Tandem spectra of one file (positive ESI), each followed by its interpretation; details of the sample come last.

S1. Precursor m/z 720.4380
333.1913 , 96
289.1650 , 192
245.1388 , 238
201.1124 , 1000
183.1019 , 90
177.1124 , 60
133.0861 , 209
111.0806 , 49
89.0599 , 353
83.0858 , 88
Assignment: Ion C32H66NO16+, likely [M+NH4]+ of C32H62O16; structure open. Retention time: 6.5 min.
Ranked candidates for C32H62O16 [M+NH4]+: O=C(CCCCCCC(=O)OCCOCCOCCOCCOCCOCCO)OCCOCCOCCOCCOCCOCCO (in silico) 0.08 | O=C(O)CCCCCCC(=O)OCCOCCOCCOCCOCCOCCOCCOCCOCCOCCOCCOCCO (in silico) 0.08 | something else 0.84
Annotated peaks: 83.0858 = C6H11+ | 89.0599 = C4H9O2+ | 111.0806 = C7H11O+ | 183.1019 = C10H15O3+ | 201.1124 = C10H17O4+ | 245.1388 = C12H21O5+ | 289.1650 = C14H25O6+ | 333.1913 = C16H29O7+

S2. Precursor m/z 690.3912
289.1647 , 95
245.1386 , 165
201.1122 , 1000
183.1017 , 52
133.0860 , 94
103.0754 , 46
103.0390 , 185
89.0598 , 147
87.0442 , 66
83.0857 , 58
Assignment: Ion C30H60NO16+, likely [M+NH4]+ of C30H56O16; structure open. Retention time: 6.5 min.
Ranked candidates for C30H56O16 [M+NH4]+: O=C(O)CCCCCCC(=O)OCCOCCOCCOCCOCCOCCOCCOCCOCCOCCOCC(=O)O (in silico) 0.16 | something else 0.84
Annotated peaks: 83.0857 = C6H11+ | 87.0442 = C4H7O2+ | 89.0598 = C4H9O2+ | 103.0390 = C4H7O3+ | 103.0754 = C5H11O2+ | 183.1017 = C10H15O3+ | 201.1122 = C10H17O4+ | 245.1386 = C12H21O5+ | 289.1647 = C14H25O6+

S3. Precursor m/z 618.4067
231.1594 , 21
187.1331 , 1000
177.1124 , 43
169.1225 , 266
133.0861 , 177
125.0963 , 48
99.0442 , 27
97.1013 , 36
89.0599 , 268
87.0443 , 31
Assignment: Ion C28H60NO13+, likely [M+NH4]+ of C28H56O13; structure open. Retention time: 6.4 min.
Ranked candidates for C28H56O13 [M+NH4]+: O=C(CCCCCCCO)OCCOCCOCCOCCOCCOCCOCCOCCOCCOCCO (in silico) 0.16 | CCCCCC(O)CC(=O)OCCOCCOCCOCCOCCOCCOCCOCCOCCOCCO (in silico) 0.04 | something else 0.80
Annotated peaks: 89.0599 = C4H9O2+ | 125.0963 = C8H13O+ | 169.1225 = C10H17O2+ | 187.1331 = C10H19O3+

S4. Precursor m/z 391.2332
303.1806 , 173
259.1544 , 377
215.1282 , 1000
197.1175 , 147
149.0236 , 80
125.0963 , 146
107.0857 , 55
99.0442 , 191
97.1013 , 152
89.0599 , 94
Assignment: Tentative composition C19H35O8+. Retention time: 6.3 min.
Annotated peaks: 89.0599 = C4H9O2+ | 97.1013 = C7H13+ | 99.0442 = C5H7O2+ | 107.0857 = C8H11+ | 125.0963 = C8H13O+ | 149.0236 = C8H5O3+ | 197.1175 = C11H17O3+ | 215.1282 = C11H19O4+ | 259.1544 = C13H23O5+ | 303.1806 = C15H27O6+ (loss of C4H8O2)

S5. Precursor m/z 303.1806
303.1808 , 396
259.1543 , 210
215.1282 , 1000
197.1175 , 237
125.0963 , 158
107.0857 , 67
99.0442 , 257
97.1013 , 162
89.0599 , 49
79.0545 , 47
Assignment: Ion C15H27O6+, likely [M+H]+ of C15H26O6; structure open. Retention time: 6.4 min.
Ranked candidates for C15H26O6 [M+H]+: O=C1CCCCCCCC(=O)OCCOCCOCCO1 (in silico) 0.17 | something else 0.83
Annotated peaks: 79.0545 = C6H7+ | 89.0599 = C4H9O2+ | 97.1013 = C7H13+ | 99.0442 = C5H7O2+ | 107.0857 = C8H11+ | 125.0963 = C8H13O+ | 197.1175 = C11H17O3+ | 215.1282 = C11H19O4+ (loss of C4H8O2) | 259.1543 = C13H23O5+ (loss of C2H4O) | 303.1808 = C15H27O6+ (precursor)

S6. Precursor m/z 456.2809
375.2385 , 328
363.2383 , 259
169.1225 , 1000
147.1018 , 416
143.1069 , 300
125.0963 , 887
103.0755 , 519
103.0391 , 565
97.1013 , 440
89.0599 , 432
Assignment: Ion C20H42NO10+, likely [M+NH4]+ of C20H38O10; structure open. Retention time: 6.3 min.
Annotated peaks: 89.0599 = C4H9O2+ | 97.1013 = C7H13+ | 103.0391 = C4H7O3+ | 103.0755 = C5H11O2+ | 125.0963 = C8H13O+ | 143.1069 = C8H15O2+ | 147.1018 = C7H15O3+ | 169.1225 = C10H17O2+ | 363.2383 = C18H35O7+ (loss of C2H7NO3) | 375.2385 = C19H35O7+ (loss of CH7NO3)

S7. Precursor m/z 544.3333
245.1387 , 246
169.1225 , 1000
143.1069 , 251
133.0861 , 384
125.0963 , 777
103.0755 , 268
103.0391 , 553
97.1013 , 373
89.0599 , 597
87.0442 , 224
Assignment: Ion C24H50NO12+, likely [M+NH4]+ of C24H46O12; structure open. Retention time: 6.5 min.
Annotated peaks: 87.0442 = C4H7O2+ | 89.0599 = C4H9O2+ | 97.1013 = C7H13+ | 103.0391 = C4H7O3+ | 103.0755 = C5H11O2+ | 125.0963 = C8H13O+ | 143.1069 = C8H15O2+ | 169.1225 = C10H17O2+ | 245.1387 = C12H21O5+

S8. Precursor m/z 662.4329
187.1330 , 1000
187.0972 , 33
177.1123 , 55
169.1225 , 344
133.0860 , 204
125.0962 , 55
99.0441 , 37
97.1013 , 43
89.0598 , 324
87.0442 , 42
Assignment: Ion C30H64NO14+, likely [M+NH4]+ of C30H60O14; structure open. Retention time: 6.4 min.
Ranked candidates for C30H60O14 [M+NH4]+: O=C(CCCCCCCO)OCCOCCOCCOCCOCCOCCOCCOCCOCCOCCOCCO (in silico) 0.16 | something else 0.84
Annotated peaks: 87.0442 = C4H7O2+ | 89.0598 = C4H9O2+ | 97.1013 = C7H13+ | 125.0962 = C8H13O+ | 169.1225 = C10H17O2+ | 187.1330 = C10H19O3+

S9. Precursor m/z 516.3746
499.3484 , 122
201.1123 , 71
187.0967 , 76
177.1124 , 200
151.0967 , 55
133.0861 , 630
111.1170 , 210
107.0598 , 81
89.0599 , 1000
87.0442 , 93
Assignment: Ion C24H54NO10+, likely [M+NH4]+ of C24H50O10; structure open. Retention time: 6.5 min.
Ranked candidates for C24H50O10 [M+NH4]+: CCCCCCC(O)COCCOCCOCCOCCOCCOCCOCCOCCO 0.08 | OCCCCCCCCOCCOCCOCCOCCOCCOCCOCCOCCO (in silico) 0.04 | something else 0.88
Annotated peaks: 87.0442 = C4H7O2+ | 89.0599 = C4H9O2+ | 111.1170 = C8H15+ | 151.0967 = C6H15O4+ | 187.0967 = C9H15O4+ | 201.1123 = C10H17O4+ | 499.3484 = C24H51O10+ (loss of NH3)

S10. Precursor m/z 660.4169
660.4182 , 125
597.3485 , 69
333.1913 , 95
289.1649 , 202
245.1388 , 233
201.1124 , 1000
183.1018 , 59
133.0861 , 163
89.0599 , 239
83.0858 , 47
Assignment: Ion C30H62NO14+, likely [M+NH4]+ of C30H58O14; structure open. Retention time: 6.3 min.
Annotated peaks: 83.0858 = C6H11+ | 89.0599 = C4H9O2+ | 183.1018 = C10H15O3+ | 201.1124 = C10H17O4+ | 245.1388 = C12H21O5+ | 289.1649 = C14H25O6+ | 333.1913 = C16H29O7+ | 597.3485 = C28H53O13+ (loss of C2H9NO) | 660.4182 = C30H62NO14+ (precursor)

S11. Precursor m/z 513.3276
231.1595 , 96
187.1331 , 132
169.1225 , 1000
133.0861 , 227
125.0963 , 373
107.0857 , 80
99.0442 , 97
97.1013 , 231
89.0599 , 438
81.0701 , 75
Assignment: The ion is C24H49O11+. Retention time: 6.4 min.
Annotated peaks: 81.0701 = C6H9+ | 89.0599 = C4H9O2+ | 97.1013 = C7H13+ | 99.0442 = C5H7O2+ | 107.0857 = C8H11+ | 125.0963 = C8H13O+ | 169.1225 = C10H17O2+ | 187.1331 = C10H19O3+ | 231.1595 = C12H23O4+

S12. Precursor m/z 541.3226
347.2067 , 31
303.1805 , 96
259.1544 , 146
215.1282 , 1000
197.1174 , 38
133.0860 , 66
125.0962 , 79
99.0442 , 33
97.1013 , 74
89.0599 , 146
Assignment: Ion C25H49O12+, likely [M+H]+ of C25H48O12; structure open. Retention time: 6.7 min.
Ranked candidates for C25H48O12 [M+H]+: O=C(CCCCCCCC(=O)OCCOCCOCCOCCO)OCCOCCOCCOCCO (in silico) 0.09 | O=C(O)CCCCCCCC(=O)OCCOCCOCCOCCOCCOCCOCCOCCO (in silico) 0.07 | something else 0.84
Annotated peaks: 89.0599 = C4H9O2+ | 97.1013 = C7H13+ | 125.0962 = C8H13O+ | 215.1282 = C11H19O4+ | 259.1544 = C13H23O5+ | 303.1805 = C15H27O6+

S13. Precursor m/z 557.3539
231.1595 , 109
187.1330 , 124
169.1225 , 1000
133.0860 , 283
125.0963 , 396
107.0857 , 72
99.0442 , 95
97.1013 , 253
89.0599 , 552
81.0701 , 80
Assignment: The ion is C26H53O12+. Class: Fatty Acyls. Retention time: 6.5 min.
Annotated peaks: 81.0701 = C6H9+ | 89.0599 = C4H9O2+ | 97.1013 = C7H13+ | 99.0442 = C5H7O2+ | 107.0857 = C8H11+ | 125.0963 = C8H13O+ | 169.1225 = C10H17O2+ | 187.1330 = C10H19O3+ | 231.1595 = C12H23O4+

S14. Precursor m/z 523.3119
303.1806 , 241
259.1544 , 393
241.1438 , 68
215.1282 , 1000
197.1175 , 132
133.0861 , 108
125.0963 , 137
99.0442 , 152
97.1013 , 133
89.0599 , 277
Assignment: The ion is C25H47O11+. This ion alone may not settle the call. Retention time: 6.7 min.
Annotated peaks: 89.0599 = C4H9O2+ | 97.1013 = C7H13+ | 99.0442 = C5H7O2+ | 125.0963 = C8H13O+ | 197.1175 = C11H17O3+ | 215.1282 = C11H19O4+ | 241.1438 = C13H21O4+ | 259.1544 = C13H23O5+ | 303.1806 = C15H27O6+

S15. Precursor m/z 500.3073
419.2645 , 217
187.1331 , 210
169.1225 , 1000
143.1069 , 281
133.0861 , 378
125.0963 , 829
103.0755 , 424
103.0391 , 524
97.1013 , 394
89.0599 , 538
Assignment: Ion C22H46NO11+, likely [M+NH4]+ of C22H42O11; structure open. Retention time: 6.4 min.
Annotated peaks: 89.0599 = C4H9O2+ | 97.1013 = C7H13+ | 103.0391 = C4H7O3+ | 103.0755 = C5H11O2+ | 125.0963 = C8H13O+ | 143.1069 = C8H15O2+ | 169.1225 = C10H17O2+ | 187.1331 = C10H19O3+ | 419.2645 = C21H39O8+ (loss of CH7NO3)

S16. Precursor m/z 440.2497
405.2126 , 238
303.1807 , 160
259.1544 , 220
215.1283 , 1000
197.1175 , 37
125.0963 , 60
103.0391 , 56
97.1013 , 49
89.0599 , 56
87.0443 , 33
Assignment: Ion C19H38NO10+, likely [M+NH4]+ of C19H34O10; structure open. Retention time: 6.4 min.
Annotated peaks: 89.0599 = C4H9O2+ | 97.1013 = C7H13+ | 103.0391 = C4H7O3+ | 125.0963 = C8H13O+ | 215.1283 = C11H19O4+ | 259.1544 = C13H23O5+ | 303.1807 = C15H27O6+ | 405.2126 = C19H33O9+ (loss of H2O + NH3)

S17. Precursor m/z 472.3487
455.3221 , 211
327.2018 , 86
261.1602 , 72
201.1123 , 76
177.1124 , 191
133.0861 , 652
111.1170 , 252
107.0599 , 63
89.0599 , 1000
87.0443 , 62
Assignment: Ion C22H50NO9+, likely [M+NH4]+ of C22H46O9; structure open. Retention time: 6.4 min.
Ranked candidates for C22H46O9 [M+NH4]+: CCCCCCC(O)COCCOCCOCCOCCOCCOCCOCCO 0.08 | OCCCCCCCCOCCOCCOCCOCCOCCOCCOCCO (in silico) 0.03 | something else 0.89
Annotated peaks: 87.0443 = C4H7O2+ | 89.0599 = C4H9O2+ | 111.1170 = C8H15+ | 201.1123 = C10H17O4+ | 327.2018 = C14H31O8+ | 455.3221 = C22H47O9+ (loss of NH3)

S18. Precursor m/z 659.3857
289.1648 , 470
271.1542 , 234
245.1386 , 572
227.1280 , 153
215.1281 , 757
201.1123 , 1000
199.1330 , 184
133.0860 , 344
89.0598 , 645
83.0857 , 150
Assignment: The ion is C30H59O15+. Retention time: 6.3 min.
Annotated peaks: 83.0857 = C6H11+ | 89.0598 = C4H9O2+ | 199.1330 = C11H19O3+ | 201.1123 = C10H17O4+ | 215.1281 = C11H19O4+ | 227.1280 = C12H19O4+ | 245.1386 = C12H21O5+ | 271.1542 = C14H23O5+ | 289.1648 = C14H25O6+

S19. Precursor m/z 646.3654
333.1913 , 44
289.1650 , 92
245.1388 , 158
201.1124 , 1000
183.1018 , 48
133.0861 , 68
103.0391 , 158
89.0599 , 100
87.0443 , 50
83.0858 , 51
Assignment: Ion C28H56NO15+, likely [M+NH4]+ of C28H52O15; structure open. Retention time: 6.4 min.
Ranked candidates for C28H52O15 [M+NH4]+: O=C(O)CCCCCCC(=O)OCCOCCOCCOCCOCCOCCOCCOCCOCCOCC(=O)O (in silico) 0.17 | something else 0.83
Annotated peaks: 83.0858 = C6H11+ | 87.0443 = C4H7O2+ | 89.0599 = C4H9O2+ | 103.0391 = C4H7O3+ | 183.1018 = C10H15O3+ | 201.1124 = C10H17O4+ | 245.1388 = C12H21O5+ | 289.1650 = C14H25O6+ | 333.1913 = C16H29O7+

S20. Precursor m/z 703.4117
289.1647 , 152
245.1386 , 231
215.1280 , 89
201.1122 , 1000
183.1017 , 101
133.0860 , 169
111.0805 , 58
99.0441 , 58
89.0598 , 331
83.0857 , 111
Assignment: The ion is C32H63O16+. Retention time: 6.4 min.
Annotated peaks: 83.0857 = C6H11+ | 89.0598 = C4H9O2+ | 99.0441 = C5H7O2+ | 111.0805 = C7H11O+ | 183.1017 = C10H15O3+ | 201.1122 = C10H17O4+ | 215.1280 = C11H19O4+ | 245.1386 = C12H21O5+ | 289.1647 = C14H25O6+

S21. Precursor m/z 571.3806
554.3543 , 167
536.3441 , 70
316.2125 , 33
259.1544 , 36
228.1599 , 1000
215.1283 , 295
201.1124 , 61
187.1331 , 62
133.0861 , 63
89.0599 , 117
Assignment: The ion is C26H55N2O11+. This ion alone may not settle the call. Retention time: 6.3 min.
Annotated peaks: 89.0599 = C4H9O2+ | 187.1331 = C10H19O3+ | 201.1124 = C10H17O4+ | 215.1283 = C11H19O4+ | 228.1599 = C12H22NO3+ | 536.3441 = C26H50NO10+ (loss of H2O + NH3) | 554.3543 = C26H52NO11+ (loss of NH3)

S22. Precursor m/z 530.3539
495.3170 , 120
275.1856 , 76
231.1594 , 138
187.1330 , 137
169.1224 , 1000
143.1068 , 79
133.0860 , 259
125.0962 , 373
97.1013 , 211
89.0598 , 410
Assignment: Ion C24H52NO11+, likely [M+NH4]+ of C24H48O11; structure open. Retention time: 6.4 min.
Annotated peaks: 89.0598 = C4H9O2+ | 97.1013 = C7H13+ | 125.0962 = C8H13O+ | 143.1068 = C8H15O2+ | 169.1224 = C10H17O2+ | 187.1330 = C10H19O3+ | 231.1594 = C12H23O4+ | 275.1856 = C14H27O5+ | 495.3170 = C24H47O10+ (loss of H2O + NH3)

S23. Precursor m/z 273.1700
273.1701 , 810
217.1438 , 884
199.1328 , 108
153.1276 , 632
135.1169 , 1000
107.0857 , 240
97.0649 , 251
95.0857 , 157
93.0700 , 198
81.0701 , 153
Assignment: Ion C14H25O5+, likely [M+H]+ of C14H24O5; structure open. Retention time: 6.5 min.
Annotated peaks: 81.0701 = C6H9+ | 93.0700 = C7H9+ | 95.0857 = C7H11+ | 97.0649 = C6H9O+ | 107.0857 = C8H11+ | 135.1169 = C10H15+ | 153.1276 = C10H17O+ | 199.1328 = C11H19O3+ (loss of C3H6O2) | 217.1438 = C11H21O4+ (loss of C3H4O) | 273.1701 = C14H25O5+ (precursor)

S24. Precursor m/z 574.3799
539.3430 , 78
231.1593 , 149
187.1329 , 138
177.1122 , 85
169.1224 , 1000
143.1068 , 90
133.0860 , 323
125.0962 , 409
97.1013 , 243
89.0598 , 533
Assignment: Ion C26H56NO12+, likely [M+NH4]+ of C26H52O12; structure open. Retention time: 6.5 min.
Annotated peaks: 89.0598 = C4H9O2+ | 97.1013 = C7H13+ | 125.0962 = C8H13O+ | 143.1068 = C8H15O2+ | 169.1224 = C10H17O2+ | 187.1329 = C10H19O3+ | 231.1593 = C12H23O4+ | 539.3430 = C26H51O11+ (loss of H2O + NH3)

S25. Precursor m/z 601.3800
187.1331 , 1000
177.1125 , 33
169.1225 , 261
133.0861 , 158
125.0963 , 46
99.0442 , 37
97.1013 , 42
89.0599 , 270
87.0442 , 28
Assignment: The ion is C28H57O13+. This ion alone may not settle the call. Retention time: 6.4 min.
Annotated peaks: 89.0599 = C4H9O2+ | 97.1013 = C7H13+ | 125.0963 = C8H13O+ | 169.1225 = C10H17O2+ | 187.1331 = C10H19O3+

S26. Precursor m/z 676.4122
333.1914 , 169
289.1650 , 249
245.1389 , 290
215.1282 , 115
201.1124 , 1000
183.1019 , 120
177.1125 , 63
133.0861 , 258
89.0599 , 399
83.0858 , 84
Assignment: Ion C30H62NO15+, likely [M+NH4]+ of C30H58O15; structure open. Retention time: 6.4 min.
Ranked candidates for C30H58O15 [M+NH4]+: O=C(O)CCCCCCC(=O)OCCOCCOCCOCCOCCOCCOCCOCCOCCOCCOCCO (in silico) 0.07 | O=C(CCCCCCC(=O)OCCOCCOCCOCCOCCOCCO)OCCOCCOCCOCCOCCO (in silico) 0.04 | something else 0.89
Annotated peaks: 83.0858 = C6H11+ | 89.0599 = C4H9O2+ | 183.1019 = C10H15O3+ | 201.1124 = C10H17O4+ | 215.1282 = C11H19O4+ | 245.1389 = C12H21O5+ | 289.1650 = C14H25O6+ | 333.1914 = C16H29O7+

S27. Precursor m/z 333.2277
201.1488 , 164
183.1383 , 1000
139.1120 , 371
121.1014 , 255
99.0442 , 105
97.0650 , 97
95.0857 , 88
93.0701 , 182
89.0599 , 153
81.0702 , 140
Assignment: The ion is C17H33O6+. Retention time: 6.6 min.
Annotated peaks: 81.0702 = C6H9+ | 89.0599 = C4H9O2+ | 93.0701 = C7H9+ | 95.0857 = C7H11+ | 97.0650 = C6H9O+ | 99.0442 = C5H7O2+ | 121.1014 = C9H13+ | 139.1120 = C9H15O+ | 183.1383 = C11H19O2+ | 201.1488 = C11H21O3+

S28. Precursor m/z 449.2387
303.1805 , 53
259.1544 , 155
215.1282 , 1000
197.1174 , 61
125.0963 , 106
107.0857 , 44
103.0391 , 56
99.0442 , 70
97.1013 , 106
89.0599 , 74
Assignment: Tentative composition C21H37O10+. Retention time: 6.6 min.
Annotated peaks: 89.0599 = C4H9O2+ | 97.1013 = C7H13+ | 99.0442 = C5H7O2+ | 103.0391 = C4H7O3+ | 107.0857 = C8H11+ | 125.0963 = C8H13O+ | 197.1174 = C11H17O3+ | 215.1282 = C11H19O4+ | 259.1544 = C13H23O5+ | 303.1805 = C15H27O6+

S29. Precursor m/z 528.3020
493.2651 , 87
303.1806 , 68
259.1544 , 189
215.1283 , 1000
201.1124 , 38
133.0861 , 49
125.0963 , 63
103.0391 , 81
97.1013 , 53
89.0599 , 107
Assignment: Ion C23H46NO12+, likely [M+NH4]+ of C23H42O12; structure open. Class: Carboxylic acids and derivatives. Retention time: 6.6 min.
Annotated peaks: 89.0599 = C4H9O2+ | 97.1013 = C7H13+ | 103.0391 = C4H7O3+ | 125.0963 = C8H13O+ | 215.1283 = C11H19O4+ | 259.1544 = C13H23O5+ | 303.1806 = C15H27O6+ | 493.2651 = C23H41O11+ (loss of H2O + NH3)

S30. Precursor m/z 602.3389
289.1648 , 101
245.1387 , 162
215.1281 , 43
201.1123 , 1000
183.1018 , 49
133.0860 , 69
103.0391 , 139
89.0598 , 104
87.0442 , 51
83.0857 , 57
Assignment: Ion C26H52NO14+, likely [M+NH4]+ of C26H48O14; structure open. Retention time: 6.3 min.
Ranked candidates for C26H48O14 [M+NH4]+: O=C(O)CCCCCCC(=O)OCCOCCOCCOCCOCCOCCOCCOCCOCC(=O)O (in silico) 0.16 | something else 0.84
Annotated peaks: 83.0857 = C6H11+ | 87.0442 = C4H7O2+ | 89.0598 = C4H9O2+ | 103.0391 = C4H7O3+ | 183.1018 = C10H15O3+ | 201.1123 = C10H17O4+ | 215.1281 = C11H19O4+ | 245.1387 = C12H21O5+ | 289.1648 = C14H25O6+

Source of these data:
Source given for the study: environmental samples
MS platform: Q Exactive
Material: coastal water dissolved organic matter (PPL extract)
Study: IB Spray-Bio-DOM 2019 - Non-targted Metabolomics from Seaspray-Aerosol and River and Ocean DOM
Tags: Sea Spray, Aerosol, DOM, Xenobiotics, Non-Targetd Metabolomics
